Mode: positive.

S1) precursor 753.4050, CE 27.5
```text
69.0342[150] C4H5O+
81.0704[114] C6H9+
85.0290[129] C4H5O2+
91.0546[75] C7H7+
93.0703[134] C7H9+
95.0497[74] C6H7O+
95.0860[199] C7H11+
105.0702[182] C8H9+
107.0859[177] C8H11+
109.1014[90] C8H13+
119.0857[286] C9H11+
121.1013[135] C9H13+
127.0390[80] C6H7O3+
131.0855[119] C10H11+
133.1012[205] C10H13+
145.1011[177] C11H13+
147.1167[117] C11H15+
157.1011[98] C12H13+
159.1168[131] C12H15+
161.1324[112] C12H17+
171.1166[71] C13H15+
173.1325[98] C13H17+
175.1483[98] C13H19+
187.1479[165] C14H19+
189.1637[216] C14H21+
199.1480[106] C15H19+
201.1636[149] C15H21+
203.1431[87] C14H19O+
203.1792[117] C15H23+
215.1789[86] C16H23+
217.1584[99] C15H21O+
405.3147[90] C29H41O+
423.3251[108] C29H43O2+
439.3209[142] C29H43O3+
451.3204[130] C30H43O3+
469.3308[999] C30H45O4+
```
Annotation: Ion C39H61O14+, likely [M+H]+ of C39H60O14; structure open. (p = 0.96).

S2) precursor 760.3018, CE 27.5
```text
81.0341[99] C5H5O+
85.0290[69] C4H5O2+
107.0495[99] C7H7O+
115.0545[42] C9H7+
117.0701[139] C9H9+
145.0647[360] C10H9O+
155.0602[67]
156.0569[76]
159.0803[51] C11H11O+
167.0702[352] C9H11O3+
173.0597[680] C11H9O2+
187.0754[43] C12H11O2+
190.0622[355] C11H10O3+•
203.0703[68] C12H11O3+
205.0858[999] C12H13O3+
217.0857[447] C13H13O3+
235.0963[332] C13H15O4+
247.0963[72] C14H15O4+
265.1069[524] C14H17O5+
315.0849[51]
330.1104[85]
383.1476[111]
401.1584[154]
```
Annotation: Eleutheroside E, C34H46O18, [M+NH4]+, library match (level 2). SMILES COc1cc(C2OCC3C(c4cc(OC)c(OC5OC(CO)C(O)C(O)C5O)c(OC)c4)OCC23)cc(OC)c1OC1OC(CO)C(O)C(O)C1O Regioisomers cannot be ruled out by MS2.

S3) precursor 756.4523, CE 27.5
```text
55.0550[201] C4H7+
67.0550[482] C5H7+
69.0706[248] C5H9+
79.0548[335] C6H7+
81.0705[600] C6H9+
83.0498[78] C5H7O+
83.0862[136] C6H11+
91.0547[302] C7H7+
93.0703[388] C7H9+
95.0495[94] C6H7O+
95.0860[252] C7H11+
97.0653[83] C6H9O+
105.0702[250] C8H9+
107.0494[93] C7H7O+
107.0858[333] C8H11+
109.1013[172] C8H13+
117.0701[81] C9H9+
119.0860[92] C9H11+
121.1012[115] C9H13+
131.0855[106] C10H11+
133.1012[242] C10H13+
135.1166[82] C10H15+
149.1325[135] C11H17+
151.1115[96] C10H15O+
159.1169[87] C12H15+
184.0735[150] C9H12O4+•
195.1376[93] C12H19O2+
223.1327[102] C13H19O3+
253.1428[264] C14H21O4+
269.1743[559] C15H25O4+
273.1843[198]
291.1952[640] C18H27O3+
365.2319[352] C21H33O5+
465.2839[82] C26H41O7+
559.3622[999] C33H51O7+
560.3641[78]
```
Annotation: Ion C39H66NO13+, likely [M+NH4]+ of C39H62O13; structure open. (p = 0.94).

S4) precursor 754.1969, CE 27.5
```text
65.0393[95] C5H5+
91.0547[85] C7H7+
93.0340[152] C6H5O+
107.0495[127] C7H7O+
111.0443[486] C6H7O2+
135.0440[500] C8H7O2+
139.0389[999] C7H7O3+
147.0441[42] C9H7O2+
163.0389[629] C9H7O3+
165.0698[88] C13H9+
175.0389[231] C10H7O3+
181.0495[664] C9H9O4+
193.0649[71] C14H9O+
197.0597[72] C13H9O2+
211.0758[51] C14H11O2+
221.0595[234] C15H9O2+
239.0699[256] C15H11O3+
249.0548[237] C16H9O3+
267.0652[272] C16H11O4+
277.0492[145] C17H9O4+
279.0651[42] C17H11O4+
285.0751[103]
295.0600[445] C17H11O5+
313.0701[63] C17H13O6+
323.0547[956] C18H11O6+
324.0588[44]
341.0661[70] C18H13O7+
465.1169[56]
```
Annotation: Ion formula C36H36NO17+; adduct and structure open. (p = 0.99).

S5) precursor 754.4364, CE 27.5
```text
81.0705[134] C6H9+
83.0498[396] C5H7O+
85.0290[999] C4H5O2+
93.0704[109] C7H9+
95.0859[224] C7H11+
105.0702[166] C8H9+
107.0858[243] C8H11+
109.1014[132] C8H13+
111.0443[222] C6H7O2+
119.0857[234] C9H11+
121.1012[213] C9H13+
127.0390[179] C6H7O3+
129.0547[124] C6H9O3+
131.0854[114] C10H11+
133.1013[174] C10H13+
135.1166[105] C10H15+
145.1012[228] C11H13+
147.1167[185] C11H15+
159.1166[193] C12H15+
161.1326[106] C12H17+
163.1483[135] C12H19+
171.0651[833] C8H11O4+
175.1480[115] C13H19+
177.0545[135] C10H9O3+
177.1637[153] C13H21+
187.1480[287] C14H19+
189.1636[266] C14H21+
201.1634[440] C15H21+
205.1586[490] C14H21O+
207.1742[152] C14H23O+
219.1744[101] C15H23O+
223.1690[112] C14H23O2+
241.1948[163] C18H25+
407.3305[330] C29H43O+
425.3410[557] C29H45O2+
443.3515[204] C29H47O3+
```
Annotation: Ion C39H64NO13+, likely [M+NH4]+ of C39H60O13; structure open. (p = 0.98).

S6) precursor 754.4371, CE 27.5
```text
81.0341[357] C5H5O+
81.0705[384] C6H9+
85.0291[541] C4H5O2+
87.0082[290] C3H3O3+
93.0703[246] C7H9+
95.0860[655] C7H11+
97.0287[300] C5H5O2+
105.0703[549] C8H9+
107.0858[506] C8H11+
109.0288[282] C6H5O2+
109.1015[346] C8H13+
119.0857[575] C9H11+
121.1012[423] C9H13+
127.0391[388] C6H7O3+
131.0858[241] C10H11+
133.1012[458] C10H13+
135.1166[246] C10H15+
145.1012[398] C11H13+
147.1165[267] C11H15+
159.1169[280] C12H15+
161.1323[276] C12H17+
163.1479[294] C12H19+
173.1325[311] C13H17+
175.1480[298] C13H19+
177.1636[540] C13H21+
187.1478[682] C14H19+
189.1638[489] C14H21+
191.1425[190] C13H19O+
201.1637[504] C15H21+
203.1792[631] C15H23+
205.1586[914] C14H21O+
407.3298[628]
425.3409[409] C29H45O2+
435.3260[296] C30H43O2+
453.3363[999] C30H45O3+
471.3486[266] C30H47O4+
```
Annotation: Ion C39H64NO13+, likely [M+NH4]+ of C39H60O13; structure open. (p = 0.99).

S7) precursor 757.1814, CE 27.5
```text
69.0344[65] C4H5O+
81.0341[145] C5H5O+
85.0290[56] C4H5O2+
97.0289[133] C5H5O2+
109.0286[106] C6H5O2+
127.0391[244] C6H7O3+
137.0234[999] C7H5O3+
139.0388[71] C7H7O3+
163.0392[44] C9H7O3+
179.0338[94] C9H7O4+
287.0547[165] C15H11O6+
305.0651[220] C15H13O7+
329.0651[113] C17H13O7+
395.0762[54] C21H15O8+
431.0956[42]
```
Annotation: Ion C32H37O21+, likely [M+H]+ of C32H36O21; structure open. (p = 0.76).

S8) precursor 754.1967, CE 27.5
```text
65.0394[96] C5H5+
91.0548[69] C7H7+
93.0340[170] C6H5O+
107.0495[156] C7H7O+
111.0444[518] C6H7O2+
135.0440[535] C8H7O2+
137.0232[40] C7H5O3+
139.0389[999] C7H7O3+
163.0389[314] C9H7O3+
165.0698[65] C13H9+
181.0494[863] C9H9O4+
193.0649[71] C14H9O+
203.0341[65] C11H7O4+
213.0178[42]
221.0595[155] C15H9O2+
223.0757[56] C15H11O2+
225.0550[69] C14H9O3+
231.0281[95] C12H7O5+
239.0702[87] C15H11O3+
249.0547[303] C16H9O3+
251.0702[44] C16H11O3+
253.0497[86] C15H9O4+
267.0649[133] C16H11O4+
277.0493[213] C17H9O4+
279.0652[60] C17H11O4+
281.0440[72] C16H9O5+
295.0598[577] C17H11O5+
297.0761[48] C17H13O5+
313.0692[45]
323.0546[958] C18H11O6+
341.0657[161] C18H13O7+
493.1129[108] C26H21O10+
521.1075[315] C27H21O11+
```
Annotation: Ion C36H36NO17+, likely [M+NH4]+ of C36H32O17; structure open. (p = 0.95).

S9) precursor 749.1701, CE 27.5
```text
65.0394[139] C5H5+
91.0548[91] C7H7+
93.0340[173] C6H5O+
107.0496[159] C7H7O+
111.0444[512] C6H7O2+
135.0441[555] C8H7O2+
137.0235[53] C7H5O3+
139.0389[973] C7H7O3+
163.0390[236] C9H7O3+
165.0694[93] C13H9+
169.0493[56] C8H9O4+
181.0495[906] C9H9O4+
193.0646[57] C14H9O+
203.0336[75] C11H7O4+
211.0588[57]
221.0597[247] C15H9O2+
225.0547[90] C14H9O3+
231.0283[79] C12H7O5+
239.0698[76] C15H11O3+
249.0546[239] C16H9O3+
250.0601[47]
253.0498[83] C15H9O4+
267.0647[126] C16H11O4+
277.0493[229] C17H9O4+
279.0650[49] C17H11O4+
281.0444[97] C16H9O5+
295.0599[693] C17H11O5+
296.0635[47]
305.0445[47]
313.0691[74]
323.0547[999] C18H11O6+
324.0582[64]
337.0699[73]
341.0643[68]
493.1126[63] C26H21O10+
521.1066[88]
```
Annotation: Ion C37H33O17+, likely [M+H]+ of C37H32O17; structure open. (p = 1.00).

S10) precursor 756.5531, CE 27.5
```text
86.0970[197] C5H12N+
124.9999[135] C2H6O4P+
184.0733[999] C5H15NO4P+
```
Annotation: [M+H]+ of PC 34:3, C42H78NO8P (rule-based lipid annotation).

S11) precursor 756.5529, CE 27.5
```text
60.0816[59] C3H10N+
86.0970[235] C5H12N+
124.9999[170] C2H6O4P+
184.0733[999] C5H15NO4P+
```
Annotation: Level 3: PC 34:3 | C42H78NO8P | [M+H]+.

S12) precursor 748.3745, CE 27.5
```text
53.0395[85] C4H5+
55.0187[62] C3H3O+
57.0343[46] C3H5O+
61.0292[77] C2H5O2+
69.0342[348] C4H5O+
73.0290[50] C3H5O2+
79.0549[80] C6H7+
81.0341[227] C5H5O+
81.0704[97] C6H9+
85.0289[999] C4H5O2+
87.0082[406] C3H3O3+
93.0705[42] C7H9+
95.0861[78] C7H11+
97.0288[400] C5H5O2+
99.0445[110] C5H7O2+
105.0185[728] C3H5O4+
105.0704[76] C8H9+
107.0856[40] C8H11+
109.0286[345] C6H5O2+
119.0857[45] C9H11+
125.0598[115] C7H9O2+
127.0390[763] C6H7O3+
129.0186[48] C5H5O4+
145.0494[303] C6H9O4+
159.0286[96] C6H7O5+
163.0391[43] C9H7O3+
203.1431[49] C14H19O+
213.0390[78] C9H9O6+
231.0497[294] C9H11O7+
249.0592[114]
285.2211[173] C20H29O+
303.2314[89] C20H31O2+
533.2699[41]
674.1839[46]
```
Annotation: Ion C35H58NO16+, likely [M+NH4]+ of C35H54O16; structure open. (p = 0.97).

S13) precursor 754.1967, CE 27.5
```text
65.0394[91] C5H5+
91.0547[74] C7H7+
93.0339[146] C6H5O+
107.0494[115] C7H7O+
111.0443[488] C6H7O2+
135.0440[466] C8H7O2+
139.0388[999] C7H7O3+
163.0388[261] C9H7O3+
165.0698[40] C13H9+
181.0494[898] C9H9O4+
187.0387[55]
221.0599[83] C15H9O2+
223.0749[65] C15H11O2+
225.0545[44] C14H9O3+
239.0697[121] C15H11O3+
241.0858[45] C15H13O3+
243.0648[40] C14H11O4+
249.0547[124] C16H9O3+
251.0700[57] C16H11O3+
267.0649[204] C16H11O4+
269.0800[55]
277.0494[83] C17H9O4+
285.0753[53] C16H13O5+
295.0597[292] C17H11O5+
297.0752[51] C17H13O5+
313.0705[85] C17H13O6+
323.0544[377] C18H11O6+
341.0648[133]
493.1110[53]
521.1074[162] C27H21O11+
```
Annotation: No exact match. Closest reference: Salvianolic acid B, O=C(C=Cc1ccc(O)c2c1C(C(=O)OC(Cc1ccc(O)c(O)c1)C(=O)O)C(c1ccc(O)c(O)c1)O2)OC(Cc1ccc(O)c(O)c1)C(=O)O ([M+NH4]+ 736.1872), shifted by +18.0106 (+H2O). Ion formula C36H36NO17+. The scaffold is a hypothesis.

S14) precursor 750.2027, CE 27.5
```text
65.0393[93] C5H5+
91.0548[67]
93.0340[112] C6H5O+
107.0495[153] C7H7O+ hydroxybenzyl
111.0444[486] C6H7O2+
135.0441[553] C8H7O2+
137.0235[41]
139.0389[946] C7H7O3+
153.0546[76] C8H9O3+
163.0389[237] C9H7O3+ caffeoyl acylium
165.0700[54] C13H9+
181.0495[761] C9H9O4+
203.0338[100]
205.0651[43]
221.0597[213] C15H9O2+
225.0544[101] C14H9O3+
231.0280[67]
239.0703[87] C15H11O3+
249.0546[219] C16H9O3+
251.0703[50]
253.0493[75]
255.0654[41]
267.0651[150] C16H11O4+
277.0494[270] C17H9O4+
279.0652[63] C17H11O4+
281.0446[105] C16H9O5+
295.0600[661] C17H11O5+
297.0741[46]
305.0432[46]
313.0708[81]
323.0547[999] C18H11O6+
324.0583[41]
341.0655[75] C18H13O7+
493.1128[85]
521.1072[290] C27H21O11+
```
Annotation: 9''-Methyl salvianolate B, C37H32O16, [M+NH4]+, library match (level 2). SMILES COC(=O)C(Cc1ccc(O)c(O)c1)OC(=O)C1c2c(C=CC(=O)OC(Cc3ccc(O)c(O)c3)C(=O)O)ccc(O)c2OC1c1ccc(O)c(O)c1.

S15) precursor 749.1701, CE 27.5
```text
65.0394[139] C5H5+
91.0548[91] C7H7+
93.0340[173] C6H5O+
107.0496[159] C7H7O+
111.0444[512] C6H7O2+
135.0441[555] C8H7O2+
137.0235[53] C7H5O3+
139.0389[973] C7H7O3+
163.0390[236] C9H7O3+
165.0694[93] C13H9+
169.0493[56] C8H9O4+
181.0495[906] C9H9O4+
193.0646[57] C14H9O+
203.0336[75] C11H7O4+
211.0588[57]
221.0597[247] C15H9O2+
225.0547[90] C14H9O3+
231.0283[79] C12H7O5+
239.0698[76] C15H11O3+
249.0546[239] C16H9O3+
250.0601[47]
253.0498[83] C15H9O4+
267.0647[126] C16H11O4+
277.0493[229] C17H9O4+
279.0650[49] C17H11O4+
281.0444[97] C16H9O5+
295.0599[693] C17H11O5+
296.0635[47]
305.0445[47]
313.0691[74]
323.0547[999] C18H11O6+
324.0582[64]
337.0699[73]
341.0643[68]
493.1126[63] C26H21O10+
521.1066[88]
```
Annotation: Ion C37H33O17+, likely [M+H]+ of C37H32O17; structure open. (p = 1.00).

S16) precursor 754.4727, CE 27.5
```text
55.0551[252] C4H7+
67.0550[690] C5H7+
69.0706[187] C5H9+
69.0855[199]
79.0549[863] C6H7+
81.0705[602] C6H9+
91.0547[999] C7H7+
93.0703[930] C7H9+
95.0495[278] C6H7O+
95.0859[430] C7H11+
105.0702[798] C8H9+
107.0857[329] C8H11+
117.0699[175] C9H9+
119.0856[608] C9H11+
121.1016[177] C9H13+
129.0697[251] C10H9+
131.0853[207] C10H11+
133.1013[331] C10H13+
135.1171[138] C10H15+
143.0853[142] C11H11+
145.1008[284] C11H13+
147.1167[542] C11H15+
159.1171[170] C12H15+
161.1323[330] C12H17+
171.1169[404] C13H15+
173.1331[102] C13H17+
175.1481[128] C13H19+
185.1325[108] C14H17+
207.1373[194] C13H19O2+
241.1942[242]
259.2053[590] C18H27O+
279.1593[165] C16H23O4+
281.1745[700] C16H25O4+
333.2420[451] C21H33O3+
539.3728[645]
557.3839[209] C34H53O6+
```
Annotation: Ion C40H68NO12+; neutral C40H64O12, RDBE 9; structure open.

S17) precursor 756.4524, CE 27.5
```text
55.0187[60] C3H3O+
55.0550[201] C4H7+
57.0343[101] C3H5O+
67.0550[420] C5H7+
69.0706[328] C5H9+
79.0549[350] C6H7+
81.0705[508] C6H9+
83.0496[66] C5H7O+
83.0861[125] C6H11+
91.0546[209] C7H7+
93.0703[435] C7H9+
95.0495[86] C6H7O+
95.0859[174] C7H11+
97.0290[69] C5H5O2+
97.0652[86] C6H9O+
97.1017[90] C7H13+
105.0701[132] C8H9+
107.0858[222] C8H11+
109.1014[78] C8H13+
117.0702[82] C9H9+
119.0856[107] C9H11+
121.1014[138] C9H13+
125.0963[62] C8H13O+
131.0857[109] C10H11+
133.1014[101] C10H13+
149.1323[157] C11H17+
159.1166[99] C12H15+
184.0731[60]
195.1379[68] C12H19O2+
223.1323[154] C13H19O3+
269.1745[674] C15H25O4+
273.1846[116] C18H25O2+
291.1950[842] C18H27O3+
365.2321[353] C21H33O5+
559.3623[999] C33H51O7+
560.3647[75]
```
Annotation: Ion C39H66NO13+, likely [M+NH4]+ of C39H62O13; structure open. (p = 0.94).

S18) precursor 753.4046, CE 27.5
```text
69.0342[262] C4H5O+
81.0341[139] C5H5O+
81.0705[238] C6H9+
85.0290[260] C4H5O2+
91.0548[171] C7H7+
93.0704[273] C7H9+
95.0860[363] C7H11+
105.0702[363] C8H9+
107.0859[335] C8H11+
109.1015[180] C8H13+
119.0857[576] C9H11+
121.1013[276] C9H13+
127.0390[193] C6H7O3+
131.0856[253] C10H11+
133.1012[337] C10H13+
145.1011[334] C11H13+
147.1167[275] C11H15+
157.1011[177] C12H13+
159.1169[213] C12H15+
161.1324[215] C12H17+
163.1480[135] C12H19+
173.1324[237] C13H17+
175.1480[248] C13H19+
177.1636[136] C13H21+
187.1479[314] C14H19+
189.1637[359] C14H21+
191.1430[150] C13H19O+
199.1480[167] C15H19+
201.1637[271] C15H21+
203.1430[245] C14H19O+
203.1792[400] C15H23+
221.1535[161] C14H21O2+
423.3255[140] C29H43O2+
439.3203[208] C29H43O3+
451.3202[188] C30H43O3+
469.3309[999] C30H45O4+
```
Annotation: Ion C39H61O14+, likely [M+H]+ of C39H60O14; structure open. (p = 0.97).
